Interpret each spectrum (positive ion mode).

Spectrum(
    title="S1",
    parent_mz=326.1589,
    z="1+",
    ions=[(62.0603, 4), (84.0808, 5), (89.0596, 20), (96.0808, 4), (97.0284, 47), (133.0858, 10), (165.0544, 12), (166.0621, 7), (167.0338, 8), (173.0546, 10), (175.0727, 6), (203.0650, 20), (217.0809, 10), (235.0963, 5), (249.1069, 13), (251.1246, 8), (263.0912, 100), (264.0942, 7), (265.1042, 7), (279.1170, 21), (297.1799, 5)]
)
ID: C16H24NO6+; most likely C16H20O6 as [M+NH4]+. No structure assigned. Elutes at 2.4 min.
Peak formulas, by exact mass: 89.0596 C4H9O2+ | 97.0284 C5H5O2+ | 133.0858 C6H13O3+ | 165.0544 C9H9O3+ | 167.0338 C8H7O4+ | 235.0963 C13H15O4+ | 263.0912 C14H15O5+

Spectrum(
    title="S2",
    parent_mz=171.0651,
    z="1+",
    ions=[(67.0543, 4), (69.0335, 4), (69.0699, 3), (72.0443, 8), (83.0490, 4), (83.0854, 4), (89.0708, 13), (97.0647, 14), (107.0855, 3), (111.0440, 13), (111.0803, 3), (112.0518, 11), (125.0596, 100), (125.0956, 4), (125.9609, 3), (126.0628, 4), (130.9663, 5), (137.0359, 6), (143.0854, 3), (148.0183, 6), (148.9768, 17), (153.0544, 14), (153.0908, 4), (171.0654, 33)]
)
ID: C8H11O4+; most likely C8H10O4 as [M+H]+. No structure assigned. Elutes at 2.5 min.
Ranked candidates for C8H10O4 [M+H]+: Penicillic acid, C=C(C)C(=O)C(=CC(=O)O)OC: 15% | 5-hydroxy-4-methoxy-5-prop-1-en-2-ylfuran-2-one, C=C(C)C1(O)OC(=O)C=C1OC: 6% | other: 79%
Peak formulas, by exact mass: 97.0647 C6H9O+ | 111.0440 C6H7O2+ | 125.0596 C7H9O2+ | 153.0544 C8H9O3+ | 171.0654 C8H11O4+ precursor

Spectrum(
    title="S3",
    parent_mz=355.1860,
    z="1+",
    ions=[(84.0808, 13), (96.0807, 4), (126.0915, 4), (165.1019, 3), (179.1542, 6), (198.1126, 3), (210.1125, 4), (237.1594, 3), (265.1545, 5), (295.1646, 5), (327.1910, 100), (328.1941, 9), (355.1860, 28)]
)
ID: Composition C17H27N2O6+; not identified further. Elutes at 2.3 min.
Peak formulas, by exact mass: 84.0808 C5H10N+ | 179.1542 C11H19N2+ | 210.1125 C11H16NO3+ | 265.1545 C14H21N2O3+ | 295.1646 C15H23N2O4+ | 327.1910 C16H27N2O5+ | 355.1860 C17H27N2O6+ precursor

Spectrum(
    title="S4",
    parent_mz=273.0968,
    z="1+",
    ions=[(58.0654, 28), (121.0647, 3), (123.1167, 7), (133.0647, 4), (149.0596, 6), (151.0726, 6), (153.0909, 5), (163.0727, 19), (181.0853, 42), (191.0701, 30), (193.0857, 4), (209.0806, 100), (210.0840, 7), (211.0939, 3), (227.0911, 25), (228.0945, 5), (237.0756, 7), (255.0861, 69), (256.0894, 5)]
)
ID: C12H17O7+; most likely C12H16O7 as [M+H]+. No structure assigned. Elutes at 2.5 min.
Peak formulas, by exact mass: 123.1167 C9H15+ | 149.0596 C9H9O2+ | 153.0909 C9H13O2+ | 181.0853 C10H13O3+ | 191.0701 C11H11O3+ | 193.0857 C11H13O3+ | 209.0806 C11H13O4+ | 227.0911 C11H15O5+ | 237.0756 C12H13O5+ | 255.0861 C12H15O6+

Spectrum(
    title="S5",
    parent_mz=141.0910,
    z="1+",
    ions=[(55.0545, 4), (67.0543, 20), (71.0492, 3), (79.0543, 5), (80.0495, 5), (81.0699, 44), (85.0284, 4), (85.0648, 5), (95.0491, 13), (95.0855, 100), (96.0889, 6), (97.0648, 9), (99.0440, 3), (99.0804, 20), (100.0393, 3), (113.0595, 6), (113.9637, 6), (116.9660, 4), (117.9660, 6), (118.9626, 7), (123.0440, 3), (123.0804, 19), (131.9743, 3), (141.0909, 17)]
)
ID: Composition C8H13O2+; not identified further. Elutes at 2.3 min.
Peak formulas, by exact mass: 55.0545 C4H7+ | 67.0543 C5H7+ | 79.0543 C6H7+ | 81.0699 C6H9+ | 85.0284 C4H5O2+ | 85.0648 C5H9O+ | 95.0491 C6H7O+ | 95.0855 C7H11+ | 97.0648 C6H9O+ | 99.0804 C6H11O+ | 113.0595 C6H9O2+ | 123.0804 C8H11O+ | 141.0909 C8H13O2+ precursor

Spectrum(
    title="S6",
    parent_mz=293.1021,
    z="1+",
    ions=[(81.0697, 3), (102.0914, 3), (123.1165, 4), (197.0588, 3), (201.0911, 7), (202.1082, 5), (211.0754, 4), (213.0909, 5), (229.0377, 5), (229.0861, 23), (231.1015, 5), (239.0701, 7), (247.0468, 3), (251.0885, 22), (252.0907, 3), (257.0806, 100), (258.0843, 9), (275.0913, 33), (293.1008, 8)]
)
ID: C15H16O6, [M+H]+: Altenuene or an isomer (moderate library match). COc1cc(O)c2c(c1)C1=CC(O)C(O)CC1(C)OC2=O. Compound class: Benzopyrans. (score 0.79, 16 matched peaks). Elutes at 2.4 min.
Peak formulas, by exact mass: 197.0588 C13H9O2+ | 201.0911 C13H13O2+ | 211.0754 C14H11O2+ | 213.0909 C14H13O2+ | 229.0861 C14H13O3+ | 231.1015 C14H15O3+ | 239.0701 C15H11O3+ | 257.0806 C15H13O4+ | 275.0913 C15H15O5+ | 293.1008 C15H17O6+ precursor

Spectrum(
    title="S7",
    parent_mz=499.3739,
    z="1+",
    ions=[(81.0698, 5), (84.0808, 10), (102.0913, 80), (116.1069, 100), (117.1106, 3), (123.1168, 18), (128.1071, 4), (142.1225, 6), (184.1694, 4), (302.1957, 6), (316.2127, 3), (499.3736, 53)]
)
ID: C27H51N2O6+; most likely C27H50N2O6 as [M+H]+. No structure assigned. Elutes at 2.4 min.
Peak formulas, by exact mass: 81.0698 C6H9+ | 84.0808 C5H10N+ | 102.0913 C5H12NO+ | 116.1069 C6H14NO+ | 123.1168 C9H15+ | 142.1225 C8H16NO+ | 302.1957 C15H28NO5+ | 499.3736 C27H51N2O6+ precursor

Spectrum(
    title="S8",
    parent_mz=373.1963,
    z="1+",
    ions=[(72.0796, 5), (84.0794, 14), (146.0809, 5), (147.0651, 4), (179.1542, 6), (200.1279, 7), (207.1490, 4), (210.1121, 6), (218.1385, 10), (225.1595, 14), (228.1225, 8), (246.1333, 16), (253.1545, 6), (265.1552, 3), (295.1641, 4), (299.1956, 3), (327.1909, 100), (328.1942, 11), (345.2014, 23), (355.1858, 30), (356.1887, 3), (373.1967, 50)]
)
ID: C17H29N2O7+; most likely C17H28N2O7 as [M+H]+. No structure assigned. Elutes at 2.5 min.
Peak formulas, by exact mass: 146.0809 C6H12NO3+ | 179.1542 C11H19N2+ | 200.1279 C10H18NO3+ | 210.1121 C11H16NO3+ | 218.1385 C10H20NO4+ | 225.1595 C12H21N2O2+ | 228.1225 C11H18NO4+ | 246.1333 C11H20NO5+ | 253.1545 C13H21N2O3+ | 327.1909 C16H27N2O5+ | 345.2014 C16H29N2O6+ | 355.1858 C17H27N2O6+ | 373.1967 C17H29N2O7+ precursor

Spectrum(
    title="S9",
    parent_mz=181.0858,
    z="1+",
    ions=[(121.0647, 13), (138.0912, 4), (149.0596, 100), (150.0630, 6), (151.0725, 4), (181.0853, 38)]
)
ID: Composition C10H13O3+; not identified further. Elutes at 2.5 min.
Peak formulas, by exact mass: 121.0647 C8H9O+ | 149.0596 C9H9O2+ | 181.0853 C10H13O3+ precursor

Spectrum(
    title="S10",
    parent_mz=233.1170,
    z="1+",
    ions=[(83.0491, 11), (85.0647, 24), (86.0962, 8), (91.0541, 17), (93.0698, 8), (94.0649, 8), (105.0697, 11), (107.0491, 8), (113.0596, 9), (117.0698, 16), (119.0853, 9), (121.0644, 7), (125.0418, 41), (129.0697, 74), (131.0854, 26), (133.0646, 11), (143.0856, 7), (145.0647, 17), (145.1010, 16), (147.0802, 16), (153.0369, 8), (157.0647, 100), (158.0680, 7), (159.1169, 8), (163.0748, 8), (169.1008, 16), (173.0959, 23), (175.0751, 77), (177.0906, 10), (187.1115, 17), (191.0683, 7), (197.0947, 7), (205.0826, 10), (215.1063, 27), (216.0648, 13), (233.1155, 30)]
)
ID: Composition C14H17O3+; not identified further. Elutes at 2.5 min.
Peak formulas, by exact mass: 83.0491 C5H7O+ | 85.0647 C5H9O+ | 91.0541 C7H7+ | 93.0698 C7H9+ | 105.0697 C8H9+ | 107.0491 C7H7O+ | 113.0596 C6H9O2+ | 117.0698 C9H9+ | 119.0853 C9H11+ | 121.0644 C8H9O+ | 129.0697 C10H9+ | 131.0854 C10H11+ | 133.0646 C9H9O+ | 143.0856 C11H11+ | 145.0647 C10H9O+ | 145.1010 C11H13+ | 147.0802 C10H11O+ | 157.0647 C11H9O+ | 159.1169 C12H15+ | 163.0748 C10H11O2+ | 169.1008 C13H13+ | 173.0959 C12H13O+ | 175.0751 C11H11O2+ | 177.0906 C11H13O2+ | 187.1115 C13H15O+ | 215.1063 C14H15O2+ | 233.1155 C14H17O3+ precursor

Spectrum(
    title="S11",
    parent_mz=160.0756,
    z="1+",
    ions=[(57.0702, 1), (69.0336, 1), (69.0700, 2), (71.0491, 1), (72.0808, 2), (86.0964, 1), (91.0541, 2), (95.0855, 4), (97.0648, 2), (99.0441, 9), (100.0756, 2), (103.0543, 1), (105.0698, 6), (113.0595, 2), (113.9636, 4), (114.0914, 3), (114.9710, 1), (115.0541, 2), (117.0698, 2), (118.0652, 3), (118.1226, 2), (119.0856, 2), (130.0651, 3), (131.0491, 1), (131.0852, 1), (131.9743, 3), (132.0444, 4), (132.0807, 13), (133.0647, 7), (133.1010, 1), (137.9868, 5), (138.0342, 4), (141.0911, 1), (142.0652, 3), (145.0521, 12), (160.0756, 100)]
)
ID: Composition C10H10NO+; not identified further. Elutes at 2.3 min.
Ranked candidates for C10H9NO [M+H]+: 1-methyl-2-quinolinone, Cn1c(=O)ccc2ccccc21: 7% | 7-methyl-8aH-isoquinolin-1-one, CC1=CC2C(=O)N=CC=C2C=C1: 6% | CC=C1C=Cc2[nH]ccc(=O)c21 (in silico): 3% | other: 84%
Peak formulas, by exact mass: 69.0336 C4H5O+ | 71.0491 C4H7O+ | 91.0541 C7H7+ | 103.0543 C8H7+ | 105.0698 C8H9+ | 115.0541 C9H7+ | 117.0698 C9H9+ | 118.0652 C8H8N+ | 130.0651 C9H8N+ | 131.0491 C9H7O+ | 132.0444 C8H6NO+ | 132.0807 C9H10N+ | 133.0647 C9H9O+ | 142.0652 C10H8N+ | 145.0521 C9H7NO+• | 160.0756 C10H10NO+ precursor

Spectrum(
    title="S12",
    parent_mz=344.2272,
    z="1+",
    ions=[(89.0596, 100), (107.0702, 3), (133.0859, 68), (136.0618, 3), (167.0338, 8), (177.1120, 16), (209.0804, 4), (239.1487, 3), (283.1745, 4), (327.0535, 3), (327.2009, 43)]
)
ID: [M+NH4]+ of C14H30O8: heptaethylene glycol, OCCOCCOCCOCCOCCOCCOCCO. Likely class: Organooxygen compounds. Elutes at 2.4 min.
Ranked candidates for C14H30O8 [M+NH4]+: heptaethylene glycol, OCCOCCOCCOCCOCCOCCOCCO: 95% | other: 5%
Peak formulas, by exact mass: 89.0596 C4H9O2+ (piece *CCOCCO) | 133.0859 C6H13O3+ (piece *CCOCCOCCO) | 177.1120 C8H17O4+ (piece *CCOCCOCCOCCO) | 327.2009 C14H31O8+

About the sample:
Organism or sample type: Alternaria
Acquired on: Q Exactive
Extract: ethyl acetate
Time: 3 weeks
Method: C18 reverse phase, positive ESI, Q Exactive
Material: fungal culture extract
Project: Chemical and Genetic Fungal Diversity
Accession: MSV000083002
